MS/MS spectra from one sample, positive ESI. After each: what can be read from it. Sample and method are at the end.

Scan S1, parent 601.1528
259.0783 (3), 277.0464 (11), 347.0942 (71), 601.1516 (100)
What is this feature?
Ion C27H30NaO14+, likely [M+Na]+ of C27H30O14; structure open. Estimated probability 0.99. Retention time: 306 s.
Peak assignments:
259.0783 C9H16NaO7+
277.0464 C15H10NaO4+
347.0942 C12H20NaO10+
601.1516 C27H30NaO14+ precursor

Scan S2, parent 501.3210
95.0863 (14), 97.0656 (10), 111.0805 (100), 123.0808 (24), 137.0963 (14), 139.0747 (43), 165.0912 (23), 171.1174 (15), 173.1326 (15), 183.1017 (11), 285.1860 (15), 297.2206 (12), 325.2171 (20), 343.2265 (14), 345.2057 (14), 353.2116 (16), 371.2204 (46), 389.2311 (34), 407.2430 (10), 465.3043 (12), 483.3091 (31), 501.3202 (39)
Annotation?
Composition C30H45O6+; not identified further. Likely class: Steroids and steroid derivatives. Estimated probability 1.00. Retention time: 313 s.
Peak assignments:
95.0863 C7H11+
97.0656 C6H9O+
111.0805 C7H11O+
123.0808 C8H11O+
137.0963 C9H13O+
139.0747 C8H11O2+
165.0912 C10H13O2+
171.1174 C13H15+
173.1326 C13H17+
183.1017 C10H15O3+
285.1860 C19H25O2+
297.2206 C21H29O+
325.2171 C22H29O2+
343.2265 C22H31O3+
345.2057 C21H29O4+
353.2116 C23H29O3+
371.2204 C23H31O4+
389.2311 C23H33O5+
407.2430 C23H35O6+ (loss of C7H10)
483.3091 C30H43O5+ (loss of H2O)
501.3202 C30H45O6+ precursor

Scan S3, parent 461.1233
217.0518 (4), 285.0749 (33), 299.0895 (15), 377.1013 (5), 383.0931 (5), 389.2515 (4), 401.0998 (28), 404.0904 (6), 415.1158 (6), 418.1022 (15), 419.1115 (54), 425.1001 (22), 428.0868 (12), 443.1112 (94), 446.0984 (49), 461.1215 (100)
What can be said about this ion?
Ion C26H21O8+, likely [M+H]+ of C26H20O8; structure open. Estimated probability 0.96. Retention time: 315 s.
Peak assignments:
285.0749 C16H13O5+
377.1013 C22H17O6+ (loss of C4H4O2)
383.0931 C24H15O5+ (loss of C2H6O3)
419.1115 C24H19O7+ (loss of C2H2O)
425.1001 C26H17O6+ (loss of 2 H2O)
443.1112 C26H19O7+ (loss of H2O)
446.0984 C25H18O8+•
461.1215 C26H21O8+ precursor

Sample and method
Organism or sample type: Phormium tenax
Instrument: Orbitrap Fusion
Study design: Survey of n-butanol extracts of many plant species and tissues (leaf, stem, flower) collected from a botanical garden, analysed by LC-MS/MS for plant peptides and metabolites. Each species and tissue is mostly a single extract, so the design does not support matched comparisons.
Setting: botanical garden, adult live plants
Material: stem
Data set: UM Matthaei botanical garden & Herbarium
Tags: Plant peptides
